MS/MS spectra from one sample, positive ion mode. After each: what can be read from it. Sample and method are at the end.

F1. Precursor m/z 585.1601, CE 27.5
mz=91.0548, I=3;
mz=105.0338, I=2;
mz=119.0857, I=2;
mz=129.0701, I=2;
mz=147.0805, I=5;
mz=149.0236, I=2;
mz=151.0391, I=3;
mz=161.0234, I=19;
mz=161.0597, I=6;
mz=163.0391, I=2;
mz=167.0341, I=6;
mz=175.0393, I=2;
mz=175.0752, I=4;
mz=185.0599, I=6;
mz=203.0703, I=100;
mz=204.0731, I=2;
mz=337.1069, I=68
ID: Likely formula C29H28O13 ([M+H]+, ion C29H29O13+).
Peak assignments: 337.1069: C20H17O5+; 203.0703: C12H11O3+; 185.0599: C12H9O2+; 167.0341: C8H7O4+; 161.0597: C10H9O2+; 161.0234: C9H5O3+; 147.0805: C10H11O+

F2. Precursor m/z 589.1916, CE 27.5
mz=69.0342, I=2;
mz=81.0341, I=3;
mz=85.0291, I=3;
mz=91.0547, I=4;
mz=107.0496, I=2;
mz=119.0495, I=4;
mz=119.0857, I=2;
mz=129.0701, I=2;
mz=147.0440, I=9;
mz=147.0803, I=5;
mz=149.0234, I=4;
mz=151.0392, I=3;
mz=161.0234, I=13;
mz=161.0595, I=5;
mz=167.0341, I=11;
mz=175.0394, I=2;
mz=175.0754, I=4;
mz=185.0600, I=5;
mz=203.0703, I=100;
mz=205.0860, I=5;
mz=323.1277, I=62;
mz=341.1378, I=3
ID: Likely formula C29H32O13 ([M+H]+, ion C29H33O13+).
Peak assignments: 323.1277: C20H19O4+; 205.0860: C12H13O3+; 203.0703: C12H11O3+; 185.0600: C12H9O2+; 167.0341: C8H7O4+; 161.0595: C10H9O2+; 161.0234: C9H5O3+; 147.0803: C10H11O+; 147.0440: C9H7O2+

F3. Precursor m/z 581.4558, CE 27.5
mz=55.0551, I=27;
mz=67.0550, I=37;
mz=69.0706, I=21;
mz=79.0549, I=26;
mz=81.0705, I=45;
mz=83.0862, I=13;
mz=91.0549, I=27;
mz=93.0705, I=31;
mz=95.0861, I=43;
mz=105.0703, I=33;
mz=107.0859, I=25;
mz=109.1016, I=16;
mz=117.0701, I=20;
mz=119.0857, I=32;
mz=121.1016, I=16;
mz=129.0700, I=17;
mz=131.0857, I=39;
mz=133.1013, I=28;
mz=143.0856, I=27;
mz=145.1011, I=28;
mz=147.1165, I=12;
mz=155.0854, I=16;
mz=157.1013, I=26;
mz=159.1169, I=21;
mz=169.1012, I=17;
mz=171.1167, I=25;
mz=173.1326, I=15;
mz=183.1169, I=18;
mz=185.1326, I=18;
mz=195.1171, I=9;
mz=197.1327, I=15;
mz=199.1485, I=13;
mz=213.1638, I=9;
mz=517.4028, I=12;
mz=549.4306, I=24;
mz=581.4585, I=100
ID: Ion formula C38H61O4+; adduct and structure open.
Peak assignments: 581.4585: C38H61O4+ precursor; 549.4306: C37H57O3+ (CH4O lost); 213.1638: C16H21+; 199.1485: C15H19+; 197.1327: C15H17+; 195.1171: C15H15+; 185.1326: C14H17+; 183.1169: C14H15+; 173.1326: C13H17+; 171.1167: C13H15+; 169.1012: C13H13+; 159.1169: C12H15+; 157.1013: C12H13+; 155.0854: C12H11+; 147.1165: C11H15+; 145.1011: C11H13+; 143.0856: C11H11+; 133.1013: C10H13+; 131.0857: C10H11+; 129.0700: C10H9+; 121.1016: C9H13+; 119.0857: C9H11+; 117.0701: C9H9+; 109.1016: C8H13+; 107.0859: C8H11+; 105.0703: C8H9+; 95.0861: C7H11+; 93.0705: C7H9+; 91.0549: C7H7+; 83.0862: C6H11+; 81.0705: C6H9+; 79.0549: C6H7+; 69.0706: C5H9+; 67.0550: C5H7+; 55.0551: C4H7+

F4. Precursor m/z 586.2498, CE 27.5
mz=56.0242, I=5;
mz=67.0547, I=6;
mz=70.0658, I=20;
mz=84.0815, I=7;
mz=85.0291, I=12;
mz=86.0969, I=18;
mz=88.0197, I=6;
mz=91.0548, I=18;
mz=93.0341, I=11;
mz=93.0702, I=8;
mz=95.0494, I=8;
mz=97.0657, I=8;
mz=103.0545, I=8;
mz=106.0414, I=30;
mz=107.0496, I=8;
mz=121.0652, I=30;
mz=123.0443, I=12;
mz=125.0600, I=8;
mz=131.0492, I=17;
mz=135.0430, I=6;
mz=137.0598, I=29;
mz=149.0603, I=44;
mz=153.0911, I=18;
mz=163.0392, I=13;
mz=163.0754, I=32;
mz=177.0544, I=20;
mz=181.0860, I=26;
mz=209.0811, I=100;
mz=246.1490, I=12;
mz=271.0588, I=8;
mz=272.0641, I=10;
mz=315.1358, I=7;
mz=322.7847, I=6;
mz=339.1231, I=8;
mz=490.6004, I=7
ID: Ion formula C27H40NO13+; adduct and structure open.
Peak assignments: 246.1490: C15H20NO2+; 209.0811: C11H13O4+; 181.0860: C10H13O3+; 177.0544: C10H9O3+; 163.0754: C10H11O2+; 163.0392: C9H7O3+; 153.0911: C9H13O2+; 149.0603: C9H9O2+; 137.0598: C8H9O2+; 131.0492: C9H7O+; 125.0600: C7H9O2+; 123.0443: C7H7O2+; 121.0652: C8H9O+; 107.0496: C7H7O+; 106.0414: C7H6O+•; 103.0545: C8H7+; 97.0657: C6H9O+; 95.0494: C6H7O+; 93.0702: C7H9+; 93.0341: C6H5O+; 91.0548: C7H7+; 85.0291: C4H5O2+; 67.0547: C5H7+

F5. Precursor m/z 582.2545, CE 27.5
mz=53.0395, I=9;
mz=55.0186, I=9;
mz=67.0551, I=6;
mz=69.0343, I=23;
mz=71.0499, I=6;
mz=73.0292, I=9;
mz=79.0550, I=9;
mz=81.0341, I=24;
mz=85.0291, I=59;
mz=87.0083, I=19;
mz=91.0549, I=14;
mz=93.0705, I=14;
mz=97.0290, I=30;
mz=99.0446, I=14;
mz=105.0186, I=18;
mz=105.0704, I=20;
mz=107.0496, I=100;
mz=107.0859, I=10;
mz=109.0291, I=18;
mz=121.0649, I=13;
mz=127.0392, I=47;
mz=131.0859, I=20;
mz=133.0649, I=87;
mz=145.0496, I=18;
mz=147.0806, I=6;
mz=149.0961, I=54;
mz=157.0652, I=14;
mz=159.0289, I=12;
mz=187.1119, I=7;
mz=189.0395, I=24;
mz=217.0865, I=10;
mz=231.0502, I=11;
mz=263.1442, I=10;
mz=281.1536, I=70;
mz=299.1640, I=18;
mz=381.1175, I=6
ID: Likely formula C28H36O12 ([M+NH4]+, ion C28H40NO12+).
Peak assignments: 299.1640: C19H23O3+; 281.1536: C19H21O2+; 263.1442: C19H19O+; 231.0502: C9H11O7+; 217.0865: C13H13O3+; 189.0395: C7H9O6+; 187.1119: C13H15O+; 159.0289: C6H7O5+; 157.0652: C11H9O+; 149.0961: C10H13O+; 147.0806: C10H11O+; 145.0496: C6H9O4+; 133.0649: C9H9O+; 131.0859: C10H11+; 127.0392: C6H7O3+; 121.0649: C8H9O+; 109.0291: C6H5O2+; 107.0859: C8H11+; 107.0496: C7H7O+; 105.0704: C8H9+; 105.0186: C3H5O4+; 99.0446: C5H7O2+; 97.0290: C5H5O2+; 93.0705: C7H9+; 91.0549: C7H7+; 87.0083: C3H3O3+; 85.0291: C4H5O2+; 81.0341: C5H5O+; 79.0550: C6H7+; 73.0292: C3H5O2+; 71.0499: C4H7O+; 69.0343: C4H5O+; 67.0551: C5H7+; 55.0186: C3H3O+; 53.0395: C4H5+

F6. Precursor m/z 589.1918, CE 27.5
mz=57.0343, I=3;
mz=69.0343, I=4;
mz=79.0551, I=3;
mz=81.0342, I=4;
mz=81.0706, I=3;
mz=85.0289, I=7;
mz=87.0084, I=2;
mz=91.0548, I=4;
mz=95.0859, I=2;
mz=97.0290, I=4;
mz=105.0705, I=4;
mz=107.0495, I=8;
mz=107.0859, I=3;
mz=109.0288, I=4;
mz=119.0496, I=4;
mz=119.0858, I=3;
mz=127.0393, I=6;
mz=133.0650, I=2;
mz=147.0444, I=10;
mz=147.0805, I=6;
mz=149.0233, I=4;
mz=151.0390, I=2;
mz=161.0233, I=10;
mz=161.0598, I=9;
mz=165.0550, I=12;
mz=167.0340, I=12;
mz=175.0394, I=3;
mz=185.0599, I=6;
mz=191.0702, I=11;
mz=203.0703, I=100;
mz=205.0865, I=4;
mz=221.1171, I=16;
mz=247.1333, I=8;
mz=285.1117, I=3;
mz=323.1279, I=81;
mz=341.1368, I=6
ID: Likely formula C29H32O13 ([M+H]+, ion C29H33O13+).
Peak assignments: 323.1279: C20H19O4+; 247.1333: C15H19O3+; 221.1171: C13H17O3+; 203.0703: C12H11O3+; 191.0702: C11H11O3+; 185.0599: C12H9O2+; 167.0340: C8H7O4+; 165.0550: C9H9O3+; 161.0598: C10H9O2+; 161.0233: C9H5O3+; 149.0233: C8H5O3+; 147.0805: C10H11O+; 147.0444: C9H7O2+; 127.0393: C6H7O3+; 119.0496: C8H7O+; 107.0495: C7H7O+; 91.0548: C7H7+; 85.0289: C4H5O2+; 69.0343: C4H5O+

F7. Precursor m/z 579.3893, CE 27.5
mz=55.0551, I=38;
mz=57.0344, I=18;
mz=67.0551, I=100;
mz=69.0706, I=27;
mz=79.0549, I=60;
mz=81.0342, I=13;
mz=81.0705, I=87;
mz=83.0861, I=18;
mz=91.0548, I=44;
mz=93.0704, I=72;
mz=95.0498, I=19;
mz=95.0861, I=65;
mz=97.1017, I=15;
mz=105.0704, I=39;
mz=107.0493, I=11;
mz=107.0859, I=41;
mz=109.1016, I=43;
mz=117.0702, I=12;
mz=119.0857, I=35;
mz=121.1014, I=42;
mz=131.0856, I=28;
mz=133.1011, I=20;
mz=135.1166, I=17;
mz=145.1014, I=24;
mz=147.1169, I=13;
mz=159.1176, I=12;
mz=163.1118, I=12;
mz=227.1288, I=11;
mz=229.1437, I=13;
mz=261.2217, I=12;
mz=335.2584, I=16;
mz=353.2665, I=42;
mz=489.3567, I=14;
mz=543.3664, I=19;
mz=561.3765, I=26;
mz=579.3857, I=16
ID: Ion formula C33H55O8+; adduct and structure open.
Peak assignments: 579.3857: C33H55O8+ precursor; 335.2584: C21H35O3+; 261.2217: C18H29O+; 229.1437: C12H21O4+; 227.1288: C12H19O4+; 163.1118: C11H15O+; 159.1176: C12H15+; 147.1169: C11H15+; 145.1014: C11H13+; 135.1166: C10H15+; 133.1011: C10H13+; 131.0856: C10H11+; 121.1014: C9H13+; 119.0857: C9H11+; 117.0702: C9H9+; 109.1016: C8H13+; 107.0859: C8H11+; 107.0493: C7H7O+; 105.0704: C8H9+; 97.1017: C7H13+; 95.0861: C7H11+; 95.0498: C6H7O+; 93.0704: C7H9+; 91.0548: C7H7+; 83.0861: C6H11+; 81.0705: C6H9+; 81.0342: C5H5O+; 79.0549: C6H7+; 69.0706: C5H9+; 67.0551: C5H7+; 57.0344: C3H5O+; 55.0551: C4H7+

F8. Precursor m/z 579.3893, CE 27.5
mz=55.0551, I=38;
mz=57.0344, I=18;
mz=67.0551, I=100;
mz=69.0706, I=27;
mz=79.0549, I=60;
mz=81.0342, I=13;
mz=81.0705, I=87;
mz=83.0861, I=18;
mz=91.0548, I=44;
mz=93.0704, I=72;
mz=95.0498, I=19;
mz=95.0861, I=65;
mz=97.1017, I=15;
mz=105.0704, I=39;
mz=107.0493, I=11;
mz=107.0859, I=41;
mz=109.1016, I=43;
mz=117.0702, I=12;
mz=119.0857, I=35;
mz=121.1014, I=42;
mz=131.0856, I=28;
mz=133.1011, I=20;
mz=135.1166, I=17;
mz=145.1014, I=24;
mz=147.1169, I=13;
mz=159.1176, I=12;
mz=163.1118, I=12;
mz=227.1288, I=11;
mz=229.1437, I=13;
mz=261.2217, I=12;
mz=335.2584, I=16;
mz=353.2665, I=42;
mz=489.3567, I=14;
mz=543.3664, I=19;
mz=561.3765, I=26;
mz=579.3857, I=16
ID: Ion formula C33H55O8+; adduct and structure open.
Peak assignments: 579.3857: C33H55O8+ precursor; 335.2584: C21H35O3+; 261.2217: C18H29O+; 229.1437: C12H21O4+; 227.1288: C12H19O4+; 163.1118: C11H15O+; 159.1176: C12H15+; 147.1169: C11H15+; 145.1014: C11H13+; 135.1166: C10H15+; 133.1011: C10H13+; 131.0856: C10H11+; 121.1014: C9H13+; 119.0857: C9H11+; 117.0702: C9H9+; 109.1016: C8H13+; 107.0859: C8H11+; 107.0493: C7H7O+; 105.0704: C8H9+; 97.1017: C7H13+; 95.0861: C7H11+; 95.0498: C6H7O+; 93.0704: C7H9+; 91.0548: C7H7+; 83.0861: C6H11+; 81.0705: C6H9+; 81.0342: C5H5O+; 79.0549: C6H7+; 69.0706: C5H9+; 67.0551: C5H7+; 57.0344: C3H5O+; 55.0551: C4H7+

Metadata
Source given for the study: Artocarpus heterophyllus
MS platform: Q Exactive
Project: Reference metabolome of Artocarpus heterophyllus, several tissues, redundant spectra removed
